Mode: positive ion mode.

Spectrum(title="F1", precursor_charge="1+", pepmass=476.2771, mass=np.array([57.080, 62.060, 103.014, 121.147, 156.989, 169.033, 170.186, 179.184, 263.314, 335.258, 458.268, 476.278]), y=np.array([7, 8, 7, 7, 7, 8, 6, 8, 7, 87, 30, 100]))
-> lysophosphatidylethanolamine; LPE 18:3; C23H42NO7P; [M+H]+. Retention 17.4 min.
Fragment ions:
  62.060 C2H8NO+
  156.989 C2H6O6P+
  335.258 C21H35O3+
  458.268 C23H41NO6P+ (H2O lost)
  476.278 precursor

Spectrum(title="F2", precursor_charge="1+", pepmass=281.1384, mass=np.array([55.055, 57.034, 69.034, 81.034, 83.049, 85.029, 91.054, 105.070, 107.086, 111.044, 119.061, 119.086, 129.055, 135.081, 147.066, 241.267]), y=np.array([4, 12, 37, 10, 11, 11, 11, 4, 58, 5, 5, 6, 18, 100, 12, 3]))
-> Composition C15H21O5+; not identified further. Confidence 1.00. Retention 17.5 min.
Fragment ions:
  55.055 C4H7+
  57.034 C3H5O+
  69.034 C4H5O+
  81.034 C5H5O+
  83.049 C5H7O+
  85.029 C4H5O2+
  91.054 C7H7+
  107.086 C8H11+
  111.044 C6H7O2+
  119.086 C9H11+
  129.055 C6H9O3+
  135.081 C9H11O+
  147.066 C6H11O4+
Structure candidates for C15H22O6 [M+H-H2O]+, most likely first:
  0.27 Cc1ccc(C2OC(CO)C(O)C(C(O)CO)O2)cc1C
  0.09 Cc1ccc(C2OCC(O)C(C(O)C(O)CO)O2)cc1C
  0.07 Cc1ccc(C2OCC(O)C(C(O)C(O)CO)O2)c(C)c1
  0.57 not listed

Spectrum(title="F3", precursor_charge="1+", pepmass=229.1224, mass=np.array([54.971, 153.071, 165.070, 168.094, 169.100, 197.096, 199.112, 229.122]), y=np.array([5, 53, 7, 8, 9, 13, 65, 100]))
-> Composition C15H17O2+; not identified further. Confidence 0.99. Retention 17.5 min.
Fragment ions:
  153.071 C12H9+ (C3H8O2 lost)
  165.070 C13H9+ (C2H8O2 lost)
  168.094 C13H12+•
  197.096 C14H13O+ (CH4O lost)
  199.112 C14H15O+ (CH2O lost)
  229.122 precursor
Structure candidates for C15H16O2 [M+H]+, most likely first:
  0.09 Lactarioline A, COCc1ccc2c(C)ccc(C(C)=O)cc1-2
  0.07 [4-[4-(methoxymethyl)phenyl]phenyl]methanol, COCc1ccc(-c2ccc(CO)cc2)cc1
  0.84 not listed

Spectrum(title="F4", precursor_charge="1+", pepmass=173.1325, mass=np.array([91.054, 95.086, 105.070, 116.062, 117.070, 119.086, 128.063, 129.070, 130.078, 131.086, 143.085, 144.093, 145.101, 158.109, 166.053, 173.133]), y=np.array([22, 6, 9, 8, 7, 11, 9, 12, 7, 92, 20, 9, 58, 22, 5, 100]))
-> Composition C13H17+; not identified further. Confidence 1.00. Retention 17.5 min.
Fragment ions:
  91.054 C7H7+ (C6H10 lost)
  95.086 C7H11+ (C6H6 lost)
  105.070 C8H9+ (C5H8 lost)
  117.070 C9H9+ (C4H8 lost)
  119.086 C9H11+ (C4H6 lost)
  129.070 C10H9+ (C3H8 lost)
  131.086 C10H11+ (C3H6 lost)
  143.085 C11H11+ (C2H6 lost)
  144.093 C11H12+•
  145.101 C11H13+ (C2H4 lost)
  158.109 C12H14+•
  173.133 precursor

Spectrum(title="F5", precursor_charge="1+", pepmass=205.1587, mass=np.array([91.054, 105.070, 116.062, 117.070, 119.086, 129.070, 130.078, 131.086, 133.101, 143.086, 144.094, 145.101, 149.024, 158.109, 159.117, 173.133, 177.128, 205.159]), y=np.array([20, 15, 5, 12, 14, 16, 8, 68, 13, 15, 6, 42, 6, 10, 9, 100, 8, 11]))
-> Composition C14H21O+; not identified further. Confidence 1.00. Retention 17.5 min.
Fragment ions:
  91.054 C7H7+
  105.070 C8H9+
  117.070 C9H9+ (C5H12O lost)
  119.086 C9H11+ (C5H10O lost)
  131.086 C10H11+ (C4H10O lost)
  133.101 C10H13+ (C4H8O lost)
  143.086 C11H11+ (C3H10O lost)
  145.101 C11H13+ (C3H8O lost)
  159.117 C12H15+ (C2H6O lost)
  173.133 C13H17+ (CH4O lost)
  177.128 C12H17O+ (C2H4 lost)
  205.159 precursor

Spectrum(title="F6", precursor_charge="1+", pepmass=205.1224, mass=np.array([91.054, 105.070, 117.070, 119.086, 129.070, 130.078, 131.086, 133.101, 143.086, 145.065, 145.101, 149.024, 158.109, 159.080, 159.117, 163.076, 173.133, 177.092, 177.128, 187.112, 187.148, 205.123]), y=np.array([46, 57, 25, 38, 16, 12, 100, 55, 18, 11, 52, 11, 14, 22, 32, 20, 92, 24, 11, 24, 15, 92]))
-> Composition C13H17O2+; not identified further. Confidence 1.00. Retention 17.6 min.
Fragment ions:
  91.054 C7H7+
  105.070 C8H9+
  117.070 C9H9+ (C4H8O2 lost)
  119.086 C9H11+ (C4H6O2 lost)
  129.070 C10H9+ (C3H8O2 lost)
  130.078 C10H10+•
  131.086 C10H11+ (C3H6O2 lost)
  133.101 C10H13+ (C3H4O2 lost)
  143.086 C11H11+ (C2H6O2 lost)
  145.065 C10H9O+ (C3H8O lost)
  145.101 C11H13+ (C2H4O2 lost)
  158.109 C12H14+•
  159.080 C11H11O+ (C2H6O lost)
  159.117 C12H15+ (CH2O2 lost)
  163.076 C10H11O2+ (C3H6 lost)
  177.092 C11H13O2+ (C2H4 lost)
  177.128 C12H17O+ (CO lost)
  187.112 C13H15O+ (H2O lost)
  205.123 precursor

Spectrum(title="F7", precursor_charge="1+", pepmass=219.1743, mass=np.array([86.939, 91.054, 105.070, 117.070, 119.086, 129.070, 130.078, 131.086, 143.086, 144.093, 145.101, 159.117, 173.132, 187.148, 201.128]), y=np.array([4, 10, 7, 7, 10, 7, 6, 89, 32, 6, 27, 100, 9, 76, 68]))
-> Composition C15H23O+; not identified further. Confidence 1.00. Retention 17.6 min.
Fragment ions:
  91.054 C7H7+
  105.070 C8H9+
  117.070 C9H9+
  119.086 C9H11+
  131.086 C10H11+ (C5H12O lost)
  145.101 C11H13+ (C4H10O lost)
  159.117 C12H15+ (C3H8O lost)
  173.132 C13H17+ (C2H6O lost)
  187.148 C14H19+ (CH4O lost)

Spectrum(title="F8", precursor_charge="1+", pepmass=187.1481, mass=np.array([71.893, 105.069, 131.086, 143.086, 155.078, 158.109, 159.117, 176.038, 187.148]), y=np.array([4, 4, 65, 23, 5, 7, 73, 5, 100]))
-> Composition C14H19+; not identified further. Confidence 0.99. Retention 17.6 min.
Fragment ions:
  105.069 C8H9+ (C6H10 lost)
  131.086 C10H11+ (C4H8 lost)
  143.086 C11H11+ (C3H8 lost)
  159.117 C12H15+ (C2H4 lost)
  187.148 precursor

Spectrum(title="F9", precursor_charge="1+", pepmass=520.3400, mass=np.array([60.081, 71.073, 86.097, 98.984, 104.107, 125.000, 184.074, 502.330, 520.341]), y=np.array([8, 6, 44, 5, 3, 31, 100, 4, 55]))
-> Lipid: LPC 18:2 (C26H50NO7P, [M+H]+). Retention 17.7 min.
Fragment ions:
  60.081 C3H10N+
  86.097 C5H12N+
  98.984 H4O4P+
  125.000 C2H6O4P+
  184.074 C5H15NO4P+
  502.330 C26H49NO6P+ (H2O lost)
  520.341 precursor

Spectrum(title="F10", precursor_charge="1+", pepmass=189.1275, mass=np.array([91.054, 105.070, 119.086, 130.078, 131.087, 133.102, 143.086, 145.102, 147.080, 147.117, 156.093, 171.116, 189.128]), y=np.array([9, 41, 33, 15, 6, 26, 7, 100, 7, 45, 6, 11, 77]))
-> Composition C13H17O+; not identified further. Confidence 1.00. Retention 17.7 min.
Fragment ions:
  91.054 C7H7+ (C6H10O lost)
  105.070 C8H9+ (C5H8O lost)
  119.086 C9H11+ (C4H6O lost)
  130.078 C10H10+•
  131.087 C10H11+ (C3H6O lost)
  133.102 C10H13+ (C3H4O lost)
  143.086 C11H11+ (C2H6O lost)
  145.102 C11H13+ (C2H4O lost)
  147.080 C10H11O+ (C3H6 lost)
  147.117 C11H15+ (C2H2O lost)
  171.116 C13H15+ (H2O lost)
  189.128 precursor

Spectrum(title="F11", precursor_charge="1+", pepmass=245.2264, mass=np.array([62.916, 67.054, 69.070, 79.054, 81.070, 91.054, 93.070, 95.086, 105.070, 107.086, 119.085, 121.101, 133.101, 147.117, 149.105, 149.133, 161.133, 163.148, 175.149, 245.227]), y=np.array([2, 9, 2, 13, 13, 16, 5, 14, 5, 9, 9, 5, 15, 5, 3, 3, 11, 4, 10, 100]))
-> Composition C18H29+; not identified further. Confidence 1.00. Retention 17.8 min.
Fragment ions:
  67.054 C5H7+
  69.070 C5H9+
  79.054 C6H7+
  81.070 C6H9+
  91.054 C7H7+
  93.070 C7H9+
  95.086 C7H11+
  105.070 C8H9+
  107.086 C8H11+
  119.085 C9H11+
  121.101 C9H13+
  133.101 C10H13+
  147.117 C11H15+ (C7H14 lost)
  149.133 C11H17+ (C7H12 lost)
  161.133 C12H17+ (C6H12 lost)
  163.148 C12H19+ (C6H10 lost)
  175.149 C13H19+ (C5H10 lost)
  245.227 precursor

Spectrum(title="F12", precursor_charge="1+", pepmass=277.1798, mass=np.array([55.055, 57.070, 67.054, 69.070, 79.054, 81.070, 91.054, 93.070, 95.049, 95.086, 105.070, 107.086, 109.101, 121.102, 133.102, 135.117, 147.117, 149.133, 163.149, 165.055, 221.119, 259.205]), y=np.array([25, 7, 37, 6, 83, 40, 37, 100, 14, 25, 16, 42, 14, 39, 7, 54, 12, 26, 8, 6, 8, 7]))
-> Composition C17H25O3+; not identified further. Confidence 1.00. Retention 17.8 min.
Fragment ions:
  55.055 C4H7+
  57.070 C4H9+
  67.054 C5H7+
  69.070 C5H9+
  79.054 C6H7+
  81.070 C6H9+
  91.054 C7H7+
  93.070 C7H9+
  95.049 C6H7O+
  95.086 C7H11+
  105.070 C8H9+
  107.086 C8H11+
  109.101 C8H13+
  121.102 C9H13+
  133.102 C10H13+
  135.117 C10H15+
  147.117 C11H15+
  149.133 C11H17+
  163.149 C12H19+
  165.055 C9H9O3+

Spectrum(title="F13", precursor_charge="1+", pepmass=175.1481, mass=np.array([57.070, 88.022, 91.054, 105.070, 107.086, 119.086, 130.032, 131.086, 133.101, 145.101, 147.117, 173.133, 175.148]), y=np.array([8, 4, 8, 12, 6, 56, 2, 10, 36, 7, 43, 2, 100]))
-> Composition C13H19+; not identified further. Confidence 1.00. Retention 17.8 min.
Fragment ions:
  57.070 C4H9+
  91.054 C7H7+ (C6H12 lost)
  105.070 C8H9+ (C5H10 lost)
  107.086 C8H11+ (C5H8 lost)
  119.086 C9H11+ (C4H8 lost)
  131.086 C10H11+ (C3H8 lost)
  133.101 C10H13+ (C3H6 lost)
  145.101 C11H13+ (C2H6 lost)
  147.117 C11H15+ (C2H4 lost)
  175.148 precursor

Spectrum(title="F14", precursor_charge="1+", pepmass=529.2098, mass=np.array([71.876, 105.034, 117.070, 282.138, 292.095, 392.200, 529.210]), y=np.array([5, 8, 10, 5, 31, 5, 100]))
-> Best structure, with high confidence: Asperphenamate, O=C(NC(COC(=O)C(Cc1ccccc1)NC(=O)c1ccccc1)Cc1ccccc1)c1ccccc1 (C32H30N2O4, [M+Na]+). Confidence 0.97. Retention 17.8 min.
Fragment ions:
  105.034 C7H5O+ benzoyl
  117.070 C9H9+
  292.095 C16H15NNaO3+
  392.200 C26H27NNaO+
  529.210 precursor
Structure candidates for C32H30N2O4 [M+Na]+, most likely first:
  0.97 Asperphenamate, O=C(NC(COC(=O)C(Cc1ccccc1)NC(=O)c1ccccc1)Cc1ccccc1)c1ccccc1
  0.03 not listed

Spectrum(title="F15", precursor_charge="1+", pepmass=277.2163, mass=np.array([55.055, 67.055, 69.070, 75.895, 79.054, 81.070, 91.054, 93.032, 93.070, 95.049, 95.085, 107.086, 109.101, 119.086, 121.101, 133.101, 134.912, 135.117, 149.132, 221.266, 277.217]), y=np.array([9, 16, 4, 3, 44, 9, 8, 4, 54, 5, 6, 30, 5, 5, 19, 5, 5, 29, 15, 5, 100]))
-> Composition C18H29O2+; not identified further. Confidence 1.00. Retention 17.9 min.
Fragment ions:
  55.055 C4H7+
  67.055 C5H7+
  69.070 C5H9+
  79.054 C6H7+
  81.070 C6H9+
  91.054 C7H7+
  93.070 C7H9+
  95.049 C6H7O+
  95.085 C7H11+
  107.086 C8H11+
  109.101 C8H13+
  119.086 C9H11+
  121.101 C9H13+
  133.101 C10H13+
  135.117 C10H15+
  149.132 C11H17+
  277.217 precursor

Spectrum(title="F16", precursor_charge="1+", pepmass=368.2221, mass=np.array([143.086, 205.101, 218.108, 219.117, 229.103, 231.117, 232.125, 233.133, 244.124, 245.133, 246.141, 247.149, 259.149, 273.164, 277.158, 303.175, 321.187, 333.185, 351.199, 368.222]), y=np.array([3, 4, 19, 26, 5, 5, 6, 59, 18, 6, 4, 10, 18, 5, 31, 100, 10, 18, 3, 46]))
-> Best ion formula, uncertain: C23H30NO3+. Confidence 0.73. Retention 17.9 min.
Fragment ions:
  205.101 C16H13+
  219.117 C17H15+
  233.133 C18H17+
  247.149 C19H19+
  259.149 C20H19+
  273.164 C21H21+ (C2H9NO3 lost)
  277.158 C20H21O+ (C3H9NO2 lost)
  303.175 C22H23O+ (CH7NO2 lost)
  333.185 C23H25O2+ (H2O + NH3 lost)
  368.222 precursor

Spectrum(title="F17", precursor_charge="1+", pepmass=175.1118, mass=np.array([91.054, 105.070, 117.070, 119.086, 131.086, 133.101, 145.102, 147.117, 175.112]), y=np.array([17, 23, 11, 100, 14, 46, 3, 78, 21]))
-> Composition C12H15O+; not identified further. Confidence 1.00. Retention 17.9 min.
Fragment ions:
  91.054 C7H7+ (C5H8O lost)
  105.070 C8H9+ (C4H6O lost)
  117.070 C9H9+ (C3H6O lost)
  119.086 C9H11+ (C3H4O lost)
  131.086 C10H11+ (C2H4O lost)
  133.101 C10H13+ (C2H2O lost)
  147.117 C11H15+ (CO lost)
  175.112 precursor

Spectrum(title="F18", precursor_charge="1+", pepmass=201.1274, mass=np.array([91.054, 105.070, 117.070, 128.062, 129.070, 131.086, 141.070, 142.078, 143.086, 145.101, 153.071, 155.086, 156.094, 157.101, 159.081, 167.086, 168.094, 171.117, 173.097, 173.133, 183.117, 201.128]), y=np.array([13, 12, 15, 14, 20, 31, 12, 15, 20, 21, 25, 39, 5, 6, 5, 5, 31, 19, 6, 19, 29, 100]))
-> Composition C14H17O+; not identified further. Confidence 0.98. Retention 17.9 min.
Fragment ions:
  91.054 C7H7+
  105.070 C8H9+ (C6H8O lost)
  117.070 C9H9+ (C5H8O lost)
  128.062 C10H8+•
  129.070 C10H9+ (C4H8O lost)
  131.086 C10H11+ (C4H6O lost)
  141.070 C11H9+ (C3H8O lost)
  142.078 C11H10+•
  143.086 C11H11+ (C3H6O lost)
  145.101 C11H13+ (C3H4O lost)
  153.071 C12H9+ (C2H8O lost)
  155.086 C12H11+ (C2H6O lost)
  156.094 C12H12+•
  157.101 C12H13+ (C2H4O lost)
  159.081 C11H11O+ (C3H6 lost)
  167.086 C13H11+ (CH6O lost)
  168.094 C13H12+•
  171.117 C13H15+ (CH2O lost)
  173.097 C12H13O+ (C2H4 lost)
  173.133 C13H17+ (CO lost)
  183.117 C14H15+ (H2O lost)
  201.128 precursor

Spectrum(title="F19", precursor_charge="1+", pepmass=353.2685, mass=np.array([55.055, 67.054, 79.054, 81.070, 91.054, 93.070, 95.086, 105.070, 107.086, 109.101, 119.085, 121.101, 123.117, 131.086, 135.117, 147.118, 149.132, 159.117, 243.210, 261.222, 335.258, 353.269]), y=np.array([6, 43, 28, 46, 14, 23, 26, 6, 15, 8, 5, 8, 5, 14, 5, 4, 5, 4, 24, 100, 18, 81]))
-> Composition C21H37O4+; not identified further. Confidence 1.00. Retention 18.0 min.
Fragment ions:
  55.055 C4H7+
  67.054 C5H7+
  79.054 C6H7+
  81.070 C6H9+
  91.054 C7H7+
  93.070 C7H9+
  95.086 C7H11+
  105.070 C8H9+
  107.086 C8H11+
  109.101 C8H13+
  119.085 C9H11+
  121.101 C9H13+
  123.117 C9H15+
  131.086 C10H11+
  135.117 C10H15+
  149.132 C11H17+
  159.117 C12H15+
  243.210 C18H27+
  261.222 C18H29O+ (C3H8O3 lost)
  335.258 C21H35O3+ (H2O lost)
  353.269 precursor

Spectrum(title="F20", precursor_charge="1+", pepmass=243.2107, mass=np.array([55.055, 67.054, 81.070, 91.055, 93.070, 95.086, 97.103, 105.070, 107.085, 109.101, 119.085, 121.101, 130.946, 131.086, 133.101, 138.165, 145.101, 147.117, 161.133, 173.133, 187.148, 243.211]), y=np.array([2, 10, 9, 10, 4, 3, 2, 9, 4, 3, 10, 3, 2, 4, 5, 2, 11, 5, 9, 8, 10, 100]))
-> Composition C18H27+; not identified further. Confidence 1.00. Retention 18.0 min.
Fragment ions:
  55.055 C4H7+
  67.054 C5H7+
  81.070 C6H9+
  91.055 C7H7+
  93.070 C7H9+
  95.086 C7H11+
  105.070 C8H9+
  107.085 C8H11+
  109.101 C8H13+
  119.085 C9H11+
  121.101 C9H13+
  131.086 C10H11+
  133.101 C10H13+
  145.101 C11H13+ (C7H14 lost)
  147.117 C11H15+ (C7H12 lost)
  161.133 C12H17+ (C6H10 lost)
  173.133 C13H17+ (C5H10 lost)
  187.148 C14H19+ (C4H8 lost)
  243.211 precursor

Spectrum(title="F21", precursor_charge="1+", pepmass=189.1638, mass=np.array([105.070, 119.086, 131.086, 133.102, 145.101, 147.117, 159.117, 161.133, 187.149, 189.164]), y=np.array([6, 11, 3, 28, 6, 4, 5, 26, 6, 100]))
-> Composition C14H21+; not identified further. Confidence 1.00. Retention 18.0 min.
Fragment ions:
  105.070 C8H9+ (C6H12 lost)
  119.086 C9H11+ (C5H10 lost)
  131.086 C10H11+ (C4H10 lost)
  133.102 C10H13+ (C4H8 lost)
  145.101 C11H13+ (C3H8 lost)
  147.117 C11H15+ (C3H6 lost)
  159.117 C12H15+ (C2H6 lost)
  161.133 C12H17+ (C2H4 lost)
  189.164 precursor

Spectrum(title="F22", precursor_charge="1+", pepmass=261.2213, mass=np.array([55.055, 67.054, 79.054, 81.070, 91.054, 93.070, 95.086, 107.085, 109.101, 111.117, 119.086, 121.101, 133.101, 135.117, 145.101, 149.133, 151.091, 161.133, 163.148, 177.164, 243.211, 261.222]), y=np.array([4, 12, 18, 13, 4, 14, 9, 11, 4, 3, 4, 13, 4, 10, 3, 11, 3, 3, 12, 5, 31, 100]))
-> Composition C18H29O+; not identified further. Confidence 1.00. Retention 18.0 min.
Fragment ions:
  55.055 C4H7+
  67.054 C5H7+
  79.054 C6H7+
  81.070 C6H9+
  91.054 C7H7+
  93.070 C7H9+
  95.086 C7H11+
  107.085 C8H11+
  109.101 C8H13+
  111.117 C8H15+
  119.086 C9H11+
  121.101 C9H13+
  133.101 C10H13+
  135.117 C10H15+
  145.101 C11H13+
  149.133 C11H17+
  161.133 C12H17+
  163.148 C12H19+ (C6H10O lost)
  177.164 C13H21+ (C5H8O lost)
  243.211 C18H27+ (H2O lost)
  261.222 precursor

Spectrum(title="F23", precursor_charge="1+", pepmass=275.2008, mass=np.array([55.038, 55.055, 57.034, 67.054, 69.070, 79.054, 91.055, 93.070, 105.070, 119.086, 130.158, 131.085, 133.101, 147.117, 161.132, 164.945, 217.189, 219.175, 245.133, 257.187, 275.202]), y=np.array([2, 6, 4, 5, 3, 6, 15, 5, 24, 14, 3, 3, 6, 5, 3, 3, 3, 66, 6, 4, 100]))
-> Composition C18H27O2+; not identified further. Confidence 0.99. Retention 18.0 min.
Fragment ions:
  55.055 C4H7+
  57.034 C3H5O+
  67.054 C5H7+
  69.070 C5H9+
  79.054 C6H7+
  91.055 C7H7+
  93.070 C7H9+
  105.070 C8H9+
  119.086 C9H11+
  131.085 C10H11+
  133.101 C10H13+
  147.117 C11H15+
  219.175 C15H23O+ (C3H4O lost)
  275.202 precursor

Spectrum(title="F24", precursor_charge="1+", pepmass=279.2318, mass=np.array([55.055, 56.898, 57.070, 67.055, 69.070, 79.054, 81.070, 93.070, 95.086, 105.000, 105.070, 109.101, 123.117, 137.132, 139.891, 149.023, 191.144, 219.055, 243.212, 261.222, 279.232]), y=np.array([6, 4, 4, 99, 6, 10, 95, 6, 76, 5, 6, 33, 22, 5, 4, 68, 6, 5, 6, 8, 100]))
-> Composition C18H31O2+; not identified further. Confidence 1.00. Retention 18.0 min.
Fragment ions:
  55.055 C4H7+
  67.055 C5H7+
  69.070 C5H9+
  79.054 C6H7+
  81.070 C6H9+
  93.070 C7H9+
  95.086 C7H11+
  105.070 C8H9+
  109.101 C8H13+
  123.117 C9H15+
  137.132 C10H17+
  191.144 C13H19O+ (C5H12O lost)
  261.222 C18H29O+ (H2O lost)
  279.232 precursor

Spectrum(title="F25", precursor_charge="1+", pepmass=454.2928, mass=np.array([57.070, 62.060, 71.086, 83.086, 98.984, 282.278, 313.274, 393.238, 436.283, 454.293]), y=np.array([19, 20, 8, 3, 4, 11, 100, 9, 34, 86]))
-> Fragments are those of a lysophosphatidylethanolamine. Mass fits LPE 16:0, C21H44NO7P, as [M+H]+. Branching and the place of the chain on the backbone are not determined. Retention 18.1 min.
Fragment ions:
  57.070 C4H9+
  62.060 C2H8NO+
  71.086 C5H11+
  313.274 C19H37O3+
  436.283 C21H43NO6P+ (H2O lost)
  454.293 precursor

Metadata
Organism or sample type: Camellia sinensis
MS platform: Thermo Q-Exactive Focus
Treatment: Huazhuan brick tea
Material: dark tea leaves
Time: 2 years storage
Factory: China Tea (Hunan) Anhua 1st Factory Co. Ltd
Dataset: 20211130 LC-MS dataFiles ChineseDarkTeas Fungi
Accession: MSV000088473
